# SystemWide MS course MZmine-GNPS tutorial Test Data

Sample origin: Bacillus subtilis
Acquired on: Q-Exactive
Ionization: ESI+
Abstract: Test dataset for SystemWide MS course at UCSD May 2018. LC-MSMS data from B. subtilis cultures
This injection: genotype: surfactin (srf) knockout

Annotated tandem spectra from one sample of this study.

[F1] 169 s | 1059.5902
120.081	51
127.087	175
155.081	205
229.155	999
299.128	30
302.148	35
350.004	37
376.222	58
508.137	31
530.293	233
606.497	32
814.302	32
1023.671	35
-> The ion is C54H79N10O12+. Likely class: Polypeptides.
Candidates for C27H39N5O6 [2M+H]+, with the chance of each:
CCC(C)C(NC(=O)C1CCCN1C(=O)C(Cc1ccccc1)NC(=O)C1CCCN1C(=O)CN)C(=O)O 0.30
CC(C)CC(NC(=O)C1CCCN1C(=O)C(Cc1ccccc1)NC(=O)C1CCCN1C(=O)CN)C(=O)O 0.21
none of these 0.49
Peak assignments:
120.081 C8H10N+
127.087 C6H11N2O+
155.081 C7H11N2O2+
229.155 C11H21N2O3+
376.222 C20H30N3O4+

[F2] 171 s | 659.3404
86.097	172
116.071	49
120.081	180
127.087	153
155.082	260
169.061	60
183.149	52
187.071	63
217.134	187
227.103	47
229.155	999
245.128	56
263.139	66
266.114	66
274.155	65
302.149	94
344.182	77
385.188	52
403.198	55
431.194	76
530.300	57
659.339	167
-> C32H47N6O9+; most likely C32H46N6O9 as [M+H]+. No structure assigned.
Peak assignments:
86.097 C5H12N+
116.071 C5H10NO2+
120.081 C8H10N+
127.087 C6H11N2O+
155.082 C7H11N2O2+
169.061 C7H9N2O3+
183.149 C10H19N2O+
187.071 C7H11N2O4+
217.134 C13H17N2O+
227.103 C10H15N2O4+
229.155 C11H21N2O3+
245.128 C14H17N2O2+
263.139 C14H19N2O3+
266.114 C12H16N3O4+
274.155 C15H20N3O2+
344.182 C15H26N3O6+
385.188 C20H25N4O4+
431.194 C21H27N4O6+
659.339 C32H47N6O9+ precursor

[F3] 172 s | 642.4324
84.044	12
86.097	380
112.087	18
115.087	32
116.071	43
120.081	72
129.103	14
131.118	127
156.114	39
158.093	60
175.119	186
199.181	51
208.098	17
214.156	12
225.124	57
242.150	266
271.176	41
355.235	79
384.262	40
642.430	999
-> C29H56N9O7+; most likely C29H55N9O7 as [M+H]+. No structure assigned. Likely class: Polypeptides.
Peak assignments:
86.097 C5H12N+
112.087 C5H10N3+
115.087 C5H11N2O+
116.071 C5H10NO2+
120.081 C8H10N+
131.118 C6H15N2O+
156.114 C7H14N3O+
158.093 C6H12N3O2+
175.119 C6H15N4O2+
199.181 C11H23N2O+
208.098 C11H14NO3+
225.124 C11H17N2O3+
242.150 C11H20N3O3+
271.176 C12H23N4O3+
355.235 C17H31N4O4+
642.430 C29H56N9O7+ precursor

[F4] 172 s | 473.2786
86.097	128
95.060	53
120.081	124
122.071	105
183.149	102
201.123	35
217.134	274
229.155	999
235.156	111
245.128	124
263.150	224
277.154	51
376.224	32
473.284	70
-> C25H37N4O5+; most likely C25H36N4O5 as [M+H]+. No structure assigned.
Candidates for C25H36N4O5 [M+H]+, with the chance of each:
CCC(C)C(NC(=O)C1CCCN1C(=O)C(Cc1ccccc1)NC(=O)C1CCCN1)C(=O)O (in silico) 0.19
CC(C)CC(NC(=O)C1CCCN1C(=O)C(Cc1ccccc1)NC(=O)C1CCCN1)C(=O)O (in silico) 0.03
none of these 0.78
Peak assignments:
86.097 C5H12N+
95.060 C5H7N2+
120.081 C8H10N+
122.071 C6H8N3+
183.149 C10H19N2O+
217.134 C13H17N2O+
229.155 C11H21N2O3+
235.156 C12H19N4O+
245.128 C14H17N2O2+
263.150 C13H19N4O2+
277.154 C15H21N2O3+

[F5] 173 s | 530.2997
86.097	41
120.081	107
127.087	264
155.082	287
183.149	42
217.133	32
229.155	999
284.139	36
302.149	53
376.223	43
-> C27H40N5O6+; most likely C27H39N5O6 as [M+H]+. No structure assigned.
Candidates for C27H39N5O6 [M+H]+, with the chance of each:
CCC(C)C(NC(=O)C1CCCN1C(=O)C(Cc1ccccc1)NC(=O)C1CCCN1C(=O)CN)C(=O)O 0.49
CC(C)CC(NC(=O)C1CCCN1C(=O)C(Cc1ccccc1)NC(=O)C1CCCN1C(=O)CN)C(=O)O 0.21
none of these 0.30
Peak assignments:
86.097 C5H12N+
120.081 C8H10N+
127.087 C6H11N2O+
155.082 C7H11N2O2+
183.149 C10H19N2O+
229.155 C11H21N2O3+
302.149 C16H20N3O3+
376.223 C20H30N3O4+

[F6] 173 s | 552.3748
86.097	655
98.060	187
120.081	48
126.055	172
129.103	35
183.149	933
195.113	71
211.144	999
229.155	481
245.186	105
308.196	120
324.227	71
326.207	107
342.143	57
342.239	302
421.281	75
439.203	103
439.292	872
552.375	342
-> C28H50N5O6+; most likely C28H49N5O6 as [M+H]+. No structure assigned.
Candidates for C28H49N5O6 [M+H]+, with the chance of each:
CC(C)CC(N)C(=O)N1CCCC1C(=O)NC(CC(C)C)C(=O)N1CCCC1C(=O)NC(CC(C)C)C(=O)O 0.33
CCC(C)C(N)C(=O)N1CCCC1C(=O)NC(C(=O)N1CCCC1C(=O)NC(C(=O)O)C(C)CC)C(C)CC (in silico) 0.10
none of these 0.57
Peak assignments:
86.097 C5H12N+
98.060 C5H8NO+
120.081 C8H10N+
126.055 C6H8NO2+
183.149 C10H19N2O+
195.113 C10H15N2O2+
211.144 C11H19N2O2+
229.155 C11H21N2O3+
245.186 C12H25N2O3+
308.196 C16H26N3O3+
324.227 C17H30N3O3+
326.207 C16H28N3O4+
342.239 C17H32N3O4+
421.281 C22H37N4O4+
439.292 C22H39N4O5+
552.375 C28H50N5O6+ precursor

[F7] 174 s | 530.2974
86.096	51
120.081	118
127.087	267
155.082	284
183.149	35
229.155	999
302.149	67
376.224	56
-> C27H40N5O6+; most likely C27H39N5O6 as [M+H]+. No structure assigned.
Candidates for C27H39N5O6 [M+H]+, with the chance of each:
CCC(C)C(NC(=O)C1CCCN1C(=O)C(Cc1ccccc1)NC(=O)C1CCCN1C(=O)CN)C(=O)O 0.49
CC(C)CC(NC(=O)C1CCCN1C(=O)C(Cc1ccccc1)NC(=O)C1CCCN1C(=O)CN)C(=O)O 0.21
none of these 0.30
Peak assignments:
86.096 C5H12N+
120.081 C8H10N+
127.087 C6H11N2O+
155.082 C7H11N2O2+
229.155 C11H21N2O3+
302.149 C16H20N3O3+
376.224 C20H30N3O4+

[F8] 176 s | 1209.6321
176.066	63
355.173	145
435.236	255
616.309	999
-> Unassigned.

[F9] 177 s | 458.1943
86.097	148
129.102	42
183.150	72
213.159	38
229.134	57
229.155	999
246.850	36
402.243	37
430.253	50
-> Unknown.

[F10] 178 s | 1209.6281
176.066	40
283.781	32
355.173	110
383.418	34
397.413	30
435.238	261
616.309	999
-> Unknown.

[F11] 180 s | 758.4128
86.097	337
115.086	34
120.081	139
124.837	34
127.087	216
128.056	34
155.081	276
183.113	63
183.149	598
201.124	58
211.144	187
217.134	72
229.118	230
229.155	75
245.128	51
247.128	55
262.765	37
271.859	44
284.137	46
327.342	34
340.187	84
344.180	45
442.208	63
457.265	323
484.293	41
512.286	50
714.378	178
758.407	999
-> C37H56N7O10+; most likely C37H55N7O10 as [M+H]+. No structure assigned.
Peak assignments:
86.097 C5H12N+
115.086 C5H11N2O+
120.081 C8H10N+
127.087 C6H11N2O+
155.081 C7H11N2O2+
183.113 C9H15N2O2+
183.149 C10H19N2O+
201.124 C9H17N2O3+
211.144 C11H19N2O2+
217.134 C13H17N2O+
229.118 C10H17N2O4+
229.155 C11H21N2O3+
245.128 C14H17N2O2+
247.128 C10H19N2O5+
758.407 C37H56N7O10+ precursor

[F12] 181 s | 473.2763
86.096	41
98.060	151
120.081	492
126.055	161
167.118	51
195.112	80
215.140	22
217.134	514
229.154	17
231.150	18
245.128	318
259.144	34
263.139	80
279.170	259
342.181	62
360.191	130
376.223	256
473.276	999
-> C25H37N4O5+; most likely C25H36N4O5 as [M+H]+. No structure assigned.
Candidates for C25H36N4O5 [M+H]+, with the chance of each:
CCC(C)C(NC(=O)C(Cc1ccccc1)NC(=O)C1CCCN1C(=O)C1CCCN1)C(=O)O (in silico) 0.06
CC(C)CC(NC(=O)C(Cc1ccccc1)NC(=O)C1CCCN1C(=O)C1CCCN1)C(=O)O (in silico) 0.05
none of these 0.89
Peak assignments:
86.096 C5H12N+
98.060 C5H8NO+
120.081 C8H10N+
126.055 C6H8NO2+
167.118 C9H15N2O+
195.112 C10H15N2O2+
215.140 C10H19N2O3+
217.134 C13H17N2O+
245.128 C14H17N2O2+
259.144 C15H19N2O2+
263.139 C14H19N2O3+
279.170 C15H23N2O3+
342.181 C19H24N3O3+
360.191 C19H26N3O4+
376.223 C20H30N3O4+
473.276 C25H37N4O5+ precursor
